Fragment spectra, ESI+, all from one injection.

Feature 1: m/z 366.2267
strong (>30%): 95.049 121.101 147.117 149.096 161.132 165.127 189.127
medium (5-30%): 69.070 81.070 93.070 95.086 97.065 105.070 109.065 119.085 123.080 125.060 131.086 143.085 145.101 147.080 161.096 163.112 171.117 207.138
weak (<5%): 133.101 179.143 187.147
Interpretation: C20H32NO5+; most likely C20H28O5 as [M+NH4]+. No structure assigned. Confidence 0.96.
Assigned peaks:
m/z 69.070 C5H9+
m/z 81.070 C6H9+
m/z 93.070 C7H9+
m/z 95.049 C6H7O+
m/z 95.086 C7H11+
m/z 97.065 C6H9O+
m/z 105.070 C8H9+
m/z 109.065 C7H9O+
m/z 119.085 C9H11+
m/z 121.101 C9H13+
m/z 123.080 C8H11O+
m/z 125.060 C7H9O2+
m/z 131.086 C10H11+
m/z 133.101 C10H13+
m/z 143.085 C11H11+
m/z 145.101 C11H13+
m/z 147.080 C10H11O+
m/z 147.117 C11H15+
m/z 149.096 C10H13O+
m/z 161.096 C11H13O+
m/z 161.132 C12H17+
m/z 163.112 C11H15O+
m/z 165.127 C11H17O+
m/z 171.117 C13H15+ (C7H17NO5 lost)
m/z 179.143 C12H19O+ (C8H13NO4 lost)
m/z 187.147 C14H19+ (C6H13NO5 lost)
m/z 189.127 C13H17O+ (C7H15NO4 lost)
m/z 207.138 C13H19O2+ (C7H13NO3 lost)

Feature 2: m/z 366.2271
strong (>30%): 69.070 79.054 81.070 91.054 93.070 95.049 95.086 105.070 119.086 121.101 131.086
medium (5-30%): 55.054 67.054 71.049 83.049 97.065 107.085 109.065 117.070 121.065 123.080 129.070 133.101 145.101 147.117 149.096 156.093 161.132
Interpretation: C20H32NO5+; most likely C20H28O5 as [M+NH4]+. No structure assigned. Confidence 0.95.
Assigned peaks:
m/z 55.054 C4H7+
m/z 67.054 C5H7+
m/z 69.070 C5H9+
m/z 71.049 C4H7O+
m/z 79.054 C6H7+
m/z 81.070 C6H9+
m/z 83.049 C5H7O+
m/z 91.054 C7H7+
m/z 93.070 C7H9+
m/z 95.049 C6H7O+
m/z 95.086 C7H11+
m/z 97.065 C6H9O+
m/z 105.070 C8H9+
m/z 107.085 C8H11+
m/z 109.065 C7H9O+
m/z 117.070 C9H9+
m/z 119.086 C9H11+
m/z 121.065 C8H9O+
m/z 121.101 C9H13+
m/z 123.080 C8H11O+
m/z 129.070 C10H9+
m/z 131.086 C10H11+
m/z 133.101 C10H13+
m/z 145.101 C11H13+
m/z 147.117 C11H15+
m/z 149.096 C10H13O+
m/z 156.093 C12H12+•
m/z 161.132 C12H17+
Candidates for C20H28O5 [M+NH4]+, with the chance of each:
Eunicea sesquiterpenoid 7, C=C1CCC(C(C)=O)C(OC(=O)C=CC(C)(C)O)C=C(C)CCC1=O: 0.15
not listed: 0.85

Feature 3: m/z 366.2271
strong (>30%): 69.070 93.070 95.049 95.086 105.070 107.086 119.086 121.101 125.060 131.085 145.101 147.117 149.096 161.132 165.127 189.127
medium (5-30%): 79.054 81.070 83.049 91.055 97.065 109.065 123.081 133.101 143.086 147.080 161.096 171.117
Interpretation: C20H32NO5+; most likely C20H28O5 as [M+NH4]+. No structure assigned. Confidence 0.96.
Assigned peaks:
m/z 69.070 C5H9+
m/z 79.054 C6H7+
m/z 81.070 C6H9+
m/z 83.049 C5H7O+
m/z 91.055 C7H7+
m/z 93.070 C7H9+
m/z 95.049 C6H7O+
m/z 95.086 C7H11+
m/z 97.065 C6H9O+
m/z 105.070 C8H9+
m/z 107.086 C8H11+
m/z 109.065 C7H9O+
m/z 119.086 C9H11+
m/z 121.101 C9H13+
m/z 123.081 C8H11O+
m/z 125.060 C7H9O2+
m/z 131.085 C10H11+
m/z 133.101 C10H13+
m/z 143.086 C11H11+
m/z 145.101 C11H13+
m/z 147.080 C10H11O+
m/z 147.117 C11H15+
m/z 149.096 C10H13O+
m/z 161.096 C11H13O+
m/z 161.132 C12H17+
m/z 165.127 C11H17O+
m/z 171.117 C13H15+ (C7H17NO5 lost)
m/z 189.127 C13H17O+ (C7H15NO4 lost)

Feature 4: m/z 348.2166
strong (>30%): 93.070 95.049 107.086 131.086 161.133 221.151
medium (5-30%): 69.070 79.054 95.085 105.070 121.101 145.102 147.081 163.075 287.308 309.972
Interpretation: The ion is C20H30NO4+. Confidence 0.98.
Assigned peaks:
m/z 69.070 C5H9+
m/z 79.054 C6H7+
m/z 93.070 C7H9+
m/z 95.049 C6H7O+
m/z 95.085 C7H11+
m/z 105.070 C8H9+
m/z 107.086 C8H11+
m/z 121.101 C9H13+
m/z 131.086 C10H11+
m/z 145.102 C11H13+
m/z 147.081 C10H11O+
m/z 161.133 C12H17+ (C8H13NO4 lost)
m/z 163.075 C10H11O2+ (C10H19NO2 lost)
Candidates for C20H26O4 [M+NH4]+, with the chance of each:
CC1CCC23COC(=O)C2=CC(O)CC3C1(C)CCc1ccoc1: 0.15
not listed: 0.85

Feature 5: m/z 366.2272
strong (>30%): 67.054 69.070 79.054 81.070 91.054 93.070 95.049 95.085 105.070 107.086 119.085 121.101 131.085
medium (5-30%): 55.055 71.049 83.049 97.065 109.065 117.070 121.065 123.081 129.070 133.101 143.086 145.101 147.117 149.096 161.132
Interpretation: C20H32NO5+; most likely C20H28O5 as [M+NH4]+. No structure assigned. Confidence 0.95.
Assigned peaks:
m/z 55.055 C4H7+
m/z 67.054 C5H7+
m/z 69.070 C5H9+
m/z 71.049 C4H7O+
m/z 79.054 C6H7+
m/z 81.070 C6H9+
m/z 83.049 C5H7O+
m/z 91.054 C7H7+
m/z 93.070 C7H9+
m/z 95.049 C6H7O+
m/z 95.085 C7H11+
m/z 97.065 C6H9O+
m/z 105.070 C8H9+
m/z 107.086 C8H11+
m/z 109.065 C7H9O+
m/z 117.070 C9H9+
m/z 119.085 C9H11+
m/z 121.065 C8H9O+
m/z 121.101 C9H13+
m/z 123.081 C8H11O+
m/z 129.070 C10H9+
m/z 131.085 C10H11+
m/z 133.101 C10H13+
m/z 143.086 C11H11+
m/z 145.101 C11H13+
m/z 147.117 C11H15+
m/z 149.096 C10H13O+
m/z 161.132 C12H17+
Candidates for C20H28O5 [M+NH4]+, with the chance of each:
Eunicea sesquiterpenoid 7, C=C1CCC(C(C)=O)C(OC(=O)C=CC(C)(C)O)C=C(C)CCC1=O: 0.15
not listed: 0.85

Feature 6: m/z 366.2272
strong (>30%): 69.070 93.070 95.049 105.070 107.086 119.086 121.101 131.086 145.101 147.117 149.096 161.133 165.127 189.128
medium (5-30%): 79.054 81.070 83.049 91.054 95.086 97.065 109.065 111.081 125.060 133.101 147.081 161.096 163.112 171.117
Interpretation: C20H32NO5+; most likely C20H28O5 as [M+NH4]+. No structure assigned. Confidence 0.96.
Assigned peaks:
m/z 69.070 C5H9+
m/z 79.054 C6H7+
m/z 81.070 C6H9+
m/z 83.049 C5H7O+
m/z 91.054 C7H7+
m/z 93.070 C7H9+
m/z 95.049 C6H7O+
m/z 95.086 C7H11+
m/z 97.065 C6H9O+
m/z 105.070 C8H9+
m/z 107.086 C8H11+
m/z 109.065 C7H9O+
m/z 111.081 C7H11O+
m/z 119.086 C9H11+
m/z 121.101 C9H13+
m/z 125.060 C7H9O2+
m/z 131.086 C10H11+
m/z 133.101 C10H13+
m/z 145.101 C11H13+
m/z 147.081 C10H11O+
m/z 147.117 C11H15+
m/z 149.096 C10H13O+
m/z 161.096 C11H13O+
m/z 161.133 C12H17+
m/z 163.112 C11H15O+
m/z 165.127 C11H17O+
m/z 171.117 C13H15+ (C7H17NO5 lost)
m/z 189.128 C13H17O+ (C7H15NO4 lost)

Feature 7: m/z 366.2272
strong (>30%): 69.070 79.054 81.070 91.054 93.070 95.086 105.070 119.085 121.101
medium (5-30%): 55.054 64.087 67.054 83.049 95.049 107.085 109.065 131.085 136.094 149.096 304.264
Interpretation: C20H32NO5+; most likely C20H28O5 as [M+NH4]+. No structure assigned. Confidence 0.94.
Assigned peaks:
m/z 55.054 C4H7+
m/z 67.054 C5H7+
m/z 69.070 C5H9+
m/z 79.054 C6H7+
m/z 81.070 C6H9+
m/z 83.049 C5H7O+
m/z 91.054 C7H7+
m/z 93.070 C7H9+
m/z 95.049 C6H7O+
m/z 95.086 C7H11+
m/z 105.070 C8H9+
m/z 107.085 C8H11+
m/z 109.065 C7H9O+
m/z 119.085 C9H11+
m/z 121.101 C9H13+
m/z 131.085 C10H11+
m/z 149.096 C10H13O+
Candidates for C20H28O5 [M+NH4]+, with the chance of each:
Eunicea sesquiterpenoid 7, C=C1CCC(C(C)=O)C(OC(=O)C=CC(C)(C)O)C=C(C)CCC1=O: 0.15
not listed: 0.85

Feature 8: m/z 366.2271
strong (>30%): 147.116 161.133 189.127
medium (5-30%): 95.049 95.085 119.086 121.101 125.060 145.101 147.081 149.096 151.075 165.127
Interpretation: C20H32NO5+; most likely C20H28O5 as [M+NH4]+. No structure assigned. Confidence 0.91.
Assigned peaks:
m/z 95.049 C6H7O+
m/z 95.085 C7H11+
m/z 119.086 C9H11+
m/z 121.101 C9H13+
m/z 125.060 C7H9O2+
m/z 145.101 C11H13+
m/z 147.081 C10H11O+
m/z 147.116 C11H15+
m/z 149.096 C10H13O+
m/z 151.075 C9H11O2+
m/z 161.133 C12H17+
m/z 165.127 C11H17O+
m/z 189.127 C13H17O+ (C7H15NO4 lost)

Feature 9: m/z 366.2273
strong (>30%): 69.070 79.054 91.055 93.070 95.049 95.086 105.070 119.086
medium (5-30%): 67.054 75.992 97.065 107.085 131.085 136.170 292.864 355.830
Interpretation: C20H32NO5+; most likely C20H28O5 as [M+NH4]+. No structure assigned. Confidence 0.91.
Assigned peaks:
m/z 67.054 C5H7+
m/z 69.070 C5H9+
m/z 79.054 C6H7+
m/z 91.055 C7H7+
m/z 93.070 C7H9+
m/z 95.049 C6H7O+
m/z 95.086 C7H11+
m/z 97.065 C6H9O+
m/z 105.070 C8H9+
m/z 107.085 C8H11+
m/z 119.086 C9H11+
m/z 131.085 C10H11+
Candidates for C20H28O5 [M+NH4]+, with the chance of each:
Eunicea sesquiterpenoid 7, C=C1CCC(C(C)=O)C(OC(=O)C=CC(C)(C)O)C=C(C)CCC1=O: 0.15
not listed: 0.85

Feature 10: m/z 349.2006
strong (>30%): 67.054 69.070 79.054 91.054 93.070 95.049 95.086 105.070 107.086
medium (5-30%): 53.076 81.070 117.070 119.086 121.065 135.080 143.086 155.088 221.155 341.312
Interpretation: The ion is C20H29O5+. Likely class: Prenol lipids. Confidence 0.99.
Assigned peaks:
m/z 67.054 C5H7+
m/z 69.070 C5H9+
m/z 79.054 C6H7+
m/z 81.070 C6H9+
m/z 91.054 C7H7+
m/z 93.070 C7H9+
m/z 95.049 C6H7O+
m/z 95.086 C7H11+
m/z 105.070 C8H9+
m/z 107.086 C8H11+
m/z 117.070 C9H9+
m/z 119.086 C9H11+
m/z 121.065 C8H9O+
m/z 135.080 C9H11O+
m/z 143.086 C11H11+

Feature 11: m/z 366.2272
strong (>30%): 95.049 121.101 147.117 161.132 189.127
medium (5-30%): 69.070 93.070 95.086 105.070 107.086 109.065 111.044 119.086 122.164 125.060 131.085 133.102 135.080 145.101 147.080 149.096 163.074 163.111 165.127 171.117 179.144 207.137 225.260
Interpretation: C20H32NO5+; most likely C20H28O5 as [M+NH4]+. No structure assigned. Confidence 0.95.
Assigned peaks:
m/z 69.070 C5H9+
m/z 93.070 C7H9+
m/z 95.049 C6H7O+
m/z 95.086 C7H11+
m/z 105.070 C8H9+
m/z 107.086 C8H11+
m/z 109.065 C7H9O+
m/z 111.044 C6H7O2+
m/z 119.086 C9H11+
m/z 121.101 C9H13+
m/z 125.060 C7H9O2+
m/z 131.085 C10H11+
m/z 133.102 C10H13+
m/z 135.080 C9H11O+
m/z 145.101 C11H13+
m/z 147.080 C10H11O+
m/z 147.117 C11H15+
m/z 149.096 C10H13O+
m/z 161.132 C12H17+
m/z 163.111 C11H15O+
m/z 165.127 C11H17O+
m/z 171.117 C13H15+ (C7H17NO5 lost)
m/z 179.144 C12H19O+ (C8H13NO4 lost)
m/z 189.127 C13H17O+ (C7H15NO4 lost)
m/z 207.137 C13H19O2+ (C7H13NO3 lost)

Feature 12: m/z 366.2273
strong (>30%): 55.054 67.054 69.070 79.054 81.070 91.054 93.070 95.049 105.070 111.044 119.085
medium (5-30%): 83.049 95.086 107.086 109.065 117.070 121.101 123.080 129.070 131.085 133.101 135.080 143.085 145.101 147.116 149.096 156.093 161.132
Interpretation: C20H32NO5+; most likely C20H28O5 as [M+NH4]+. No structure assigned. Confidence 0.97.
Assigned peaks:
m/z 55.054 C4H7+
m/z 67.054 C5H7+
m/z 69.070 C5H9+
m/z 79.054 C6H7+
m/z 81.070 C6H9+
m/z 83.049 C5H7O+
m/z 91.054 C7H7+
m/z 93.070 C7H9+
m/z 95.049 C6H7O+
m/z 95.086 C7H11+
m/z 105.070 C8H9+
m/z 107.086 C8H11+
m/z 109.065 C7H9O+
m/z 111.044 C6H7O2+
m/z 117.070 C9H9+
m/z 119.085 C9H11+
m/z 121.101 C9H13+
m/z 123.080 C8H11O+
m/z 129.070 C10H9+
m/z 131.085 C10H11+
m/z 133.101 C10H13+
m/z 135.080 C9H11O+
m/z 143.085 C11H11+
m/z 145.101 C11H13+
m/z 147.116 C11H15+
m/z 149.096 C10H13O+
m/z 161.132 C12H17+

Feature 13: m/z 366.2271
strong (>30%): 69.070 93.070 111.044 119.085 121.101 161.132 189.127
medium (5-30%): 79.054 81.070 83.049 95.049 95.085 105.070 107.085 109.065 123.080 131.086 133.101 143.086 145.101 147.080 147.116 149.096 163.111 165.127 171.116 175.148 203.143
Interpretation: C20H32NO5+; most likely C20H28O5 as [M+NH4]+. No structure assigned. Confidence 0.94.
Assigned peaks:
m/z 69.070 C5H9+
m/z 79.054 C6H7+
m/z 81.070 C6H9+
m/z 83.049 C5H7O+
m/z 93.070 C7H9+
m/z 95.049 C6H7O+
m/z 95.085 C7H11+
m/z 105.070 C8H9+
m/z 107.085 C8H11+
m/z 109.065 C7H9O+
m/z 111.044 C6H7O2+
m/z 119.085 C9H11+
m/z 121.101 C9H13+
m/z 123.080 C8H11O+
m/z 131.086 C10H11+
m/z 133.101 C10H13+
m/z 143.086 C11H11+
m/z 145.101 C11H13+
m/z 147.080 C10H11O+
m/z 147.116 C11H15+
m/z 149.096 C10H13O+
m/z 161.132 C12H17+
m/z 163.111 C11H15O+
m/z 165.127 C11H17O+
m/z 171.116 C13H15+ (C7H17NO5 lost)
m/z 175.148 C13H19+ (C7H13NO5 lost)
m/z 189.127 C13H17O+ (C7H15NO4 lost)
m/z 203.143 C14H19O+ (C6H13NO4 lost)
Candidates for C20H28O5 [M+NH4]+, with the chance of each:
CC(=CC1CC(C)=CC(=O)O1)CCCC(C)(O)C1=CC(=O)C(C)(C)O1: 0.16
CC(=CC1CC(C)=CC(=O)O1)CCCC1(C)OC(C)(C)C(O)=CC1=O: 0.12
CC(C)=CCCC1=CCCC(C)(C(O)C(O)c2occc2C)OC1=O: 0.05
not listed: 0.67

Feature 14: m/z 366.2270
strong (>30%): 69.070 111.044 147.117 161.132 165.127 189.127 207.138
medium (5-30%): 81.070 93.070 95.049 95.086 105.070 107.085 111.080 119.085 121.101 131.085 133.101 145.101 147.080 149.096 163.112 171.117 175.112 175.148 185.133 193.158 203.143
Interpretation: C20H32NO5+; most likely C20H28O5 as [M+NH4]+. No structure assigned. Confidence 0.99.
Assigned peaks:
m/z 69.070 C5H9+
m/z 81.070 C6H9+
m/z 93.070 C7H9+
m/z 95.049 C6H7O+
m/z 95.086 C7H11+
m/z 105.070 C8H9+
m/z 107.085 C8H11+
m/z 111.044 C6H7O2+
m/z 111.080 C7H11O+
m/z 119.085 C9H11+
m/z 121.101 C9H13+
m/z 131.085 C10H11+
m/z 133.101 C10H13+
m/z 145.101 C11H13+
m/z 147.080 C10H11O+
m/z 147.117 C11H15+
m/z 149.096 C10H13O+
m/z 161.132 C12H17+
m/z 163.112 C11H15O+
m/z 165.127 C11H17O+
m/z 171.117 C13H15+ (C7H17NO5 lost)
m/z 175.112 C12H15O+ (C8H17NO4 lost)
m/z 175.148 C13H19+ (C7H13NO5 lost)
m/z 185.133 C14H17+ (C6H15NO5 lost)
m/z 189.127 C13H17O+ (C7H15NO4 lost)
m/z 193.158 C13H21O+ (C7H11NO4 lost)
m/z 203.143 C14H19O+ (C6H13NO4 lost)
m/z 207.138 C13H19O2+ (C7H13NO3 lost)

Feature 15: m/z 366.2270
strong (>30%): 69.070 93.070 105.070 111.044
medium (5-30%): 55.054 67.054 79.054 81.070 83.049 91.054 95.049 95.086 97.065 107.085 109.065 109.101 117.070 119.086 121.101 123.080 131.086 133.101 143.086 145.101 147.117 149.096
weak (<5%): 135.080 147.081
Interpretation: C20H32NO5+; most likely C20H28O5 as [M+NH4]+. No structure assigned. Confidence 0.97.
Assigned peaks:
m/z 55.054 C4H7+
m/z 67.054 C5H7+
m/z 69.070 C5H9+
m/z 79.054 C6H7+
m/z 81.070 C6H9+
m/z 83.049 C5H7O+
m/z 91.054 C7H7+
m/z 93.070 C7H9+
m/z 95.049 C6H7O+
m/z 95.086 C7H11+
m/z 97.065 C6H9O+
m/z 105.070 C8H9+
m/z 107.085 C8H11+
m/z 109.065 C7H9O+
m/z 109.101 C8H13+
m/z 111.044 C6H7O2+
m/z 117.070 C9H9+
m/z 119.086 C9H11+
m/z 121.101 C9H13+
m/z 123.080 C8H11O+
m/z 131.086 C10H11+
m/z 133.101 C10H13+
m/z 135.080 C9H11O+
m/z 143.086 C11H11+
m/z 145.101 C11H13+
m/z 147.081 C10H11O+
m/z 147.117 C11H15+
m/z 149.096 C10H13O+

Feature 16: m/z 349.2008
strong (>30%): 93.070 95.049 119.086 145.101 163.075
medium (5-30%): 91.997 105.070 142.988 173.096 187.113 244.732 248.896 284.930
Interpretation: The ion is C20H29O5+. Confidence 0.91.
Assigned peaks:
m/z 93.070 C7H9+
m/z 95.049 C6H7O+
m/z 105.070 C8H9+
m/z 119.086 C9H11+
m/z 145.101 C11H13+
m/z 163.075 C10H11O2+ (C10H18O3 lost)
m/z 173.096 C12H13O+ (C8H16O4 lost)
m/z 187.113 C13H15O+ (C7H14O4 lost)

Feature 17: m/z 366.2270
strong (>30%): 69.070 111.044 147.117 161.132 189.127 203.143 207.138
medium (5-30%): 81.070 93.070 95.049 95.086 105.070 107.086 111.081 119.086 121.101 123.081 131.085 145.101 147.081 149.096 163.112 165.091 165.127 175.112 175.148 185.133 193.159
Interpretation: C20H32NO5+; most likely C20H28O5 as [M+NH4]+. No structure assigned. Confidence 0.99.
Assigned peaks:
m/z 69.070 C5H9+
m/z 81.070 C6H9+
m/z 93.070 C7H9+
m/z 95.049 C6H7O+
m/z 95.086 C7H11+
m/z 105.070 C8H9+
m/z 107.086 C8H11+
m/z 111.044 C6H7O2+
m/z 111.081 C7H11O+
m/z 119.086 C9H11+
m/z 121.101 C9H13+
m/z 123.081 C8H11O+
m/z 131.085 C10H11+
m/z 145.101 C11H13+
m/z 147.081 C10H11O+
m/z 147.117 C11H15+
m/z 149.096 C10H13O+
m/z 161.132 C12H17+
m/z 163.112 C11H15O+
m/z 165.091 C10H13O2+
m/z 165.127 C11H17O+
m/z 175.112 C12H15O+ (C8H17NO4 lost)
m/z 175.148 C13H19+ (C7H13NO5 lost)
m/z 185.133 C14H17+ (C6H15NO5 lost)
m/z 189.127 C13H17O+ (C7H15NO4 lost)
m/z 193.159 C13H21O+ (C7H11NO4 lost)
m/z 203.143 C14H19O+ (C6H13NO4 lost)
m/z 207.138 C13H19O2+ (C7H13NO3 lost)

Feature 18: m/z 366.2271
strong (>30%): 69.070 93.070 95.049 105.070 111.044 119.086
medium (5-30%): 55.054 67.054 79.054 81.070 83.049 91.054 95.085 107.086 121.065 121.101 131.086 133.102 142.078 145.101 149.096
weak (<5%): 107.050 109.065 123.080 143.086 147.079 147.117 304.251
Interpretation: C20H32NO5+; most likely C20H28O5 as [M+NH4]+. No structure assigned. Confidence 0.97.
Assigned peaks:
m/z 55.054 C4H7+
m/z 67.054 C5H7+
m/z 69.070 C5H9+
m/z 79.054 C6H7+
m/z 81.070 C6H9+
m/z 83.049 C5H7O+
m/z 91.054 C7H7+
m/z 93.070 C7H9+
m/z 95.049 C6H7O+
m/z 95.085 C7H11+
m/z 105.070 C8H9+
m/z 107.086 C8H11+
m/z 109.065 C7H9O+
m/z 111.044 C6H7O2+
m/z 119.086 C9H11+
m/z 121.065 C8H9O+
m/z 121.101 C9H13+
m/z 131.086 C10H11+
m/z 133.102 C10H13+
m/z 145.101 C11H13+
m/z 147.117 C11H15+
m/z 149.096 C10H13O+

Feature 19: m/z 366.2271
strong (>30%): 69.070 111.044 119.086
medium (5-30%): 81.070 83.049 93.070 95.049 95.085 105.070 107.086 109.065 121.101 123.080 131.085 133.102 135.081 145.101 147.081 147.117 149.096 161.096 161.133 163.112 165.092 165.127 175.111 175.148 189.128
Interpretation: C20H32NO5+; most likely C20H28O5 as [M+NH4]+. No structure assigned. Confidence 0.96.
Assigned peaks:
m/z 69.070 C5H9+
m/z 81.070 C6H9+
m/z 83.049 C5H7O+
m/z 93.070 C7H9+
m/z 95.049 C6H7O+
m/z 95.085 C7H11+
m/z 105.070 C8H9+
m/z 107.086 C8H11+
m/z 109.065 C7H9O+
m/z 111.044 C6H7O2+
m/z 119.086 C9H11+
m/z 121.101 C9H13+
m/z 123.080 C8H11O+
m/z 131.085 C10H11+
m/z 133.102 C10H13+
m/z 135.081 C9H11O+
m/z 145.101 C11H13+
m/z 147.081 C10H11O+
m/z 147.117 C11H15+
m/z 149.096 C10H13O+
m/z 161.096 C11H13O+
m/z 161.133 C12H17+
m/z 163.112 C11H15O+
m/z 165.092 C10H13O2+
m/z 165.127 C11H17O+
m/z 175.111 C12H15O+ (C8H17NO4 lost)
m/z 175.148 C13H19+ (C7H13NO5 lost)
m/z 189.128 C13H17O+ (C7H15NO4 lost)

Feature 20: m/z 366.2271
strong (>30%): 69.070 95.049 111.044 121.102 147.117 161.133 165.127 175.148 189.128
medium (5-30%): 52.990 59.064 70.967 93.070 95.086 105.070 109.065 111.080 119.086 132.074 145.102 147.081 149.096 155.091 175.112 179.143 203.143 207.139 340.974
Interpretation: C20H32NO5+; most likely C20H28O5 as [M+NH4]+. No structure assigned. Confidence 0.98.
Assigned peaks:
m/z 69.070 C5H9+
m/z 93.070 C7H9+
m/z 95.049 C6H7O+
m/z 95.086 C7H11+
m/z 105.070 C8H9+
m/z 109.065 C7H9O+
m/z 111.044 C6H7O2+
m/z 111.080 C7H11O+
m/z 119.086 C9H11+
m/z 121.102 C9H13+
m/z 145.102 C11H13+
m/z 147.081 C10H11O+
m/z 147.117 C11H15+
m/z 149.096 C10H13O+
m/z 161.133 C12H17+
m/z 165.127 C11H17O+
m/z 175.112 C12H15O+ (C8H17NO4 lost)
m/z 175.148 C13H19+ (C7H13NO5 lost)
m/z 179.143 C12H19O+ (C8H13NO4 lost)
m/z 189.128 C13H17O+ (C7H15NO4 lost)
m/z 203.143 C14H19O+ (C6H13NO4 lost)
m/z 207.139 C13H19O2+ (C7H13NO3 lost)
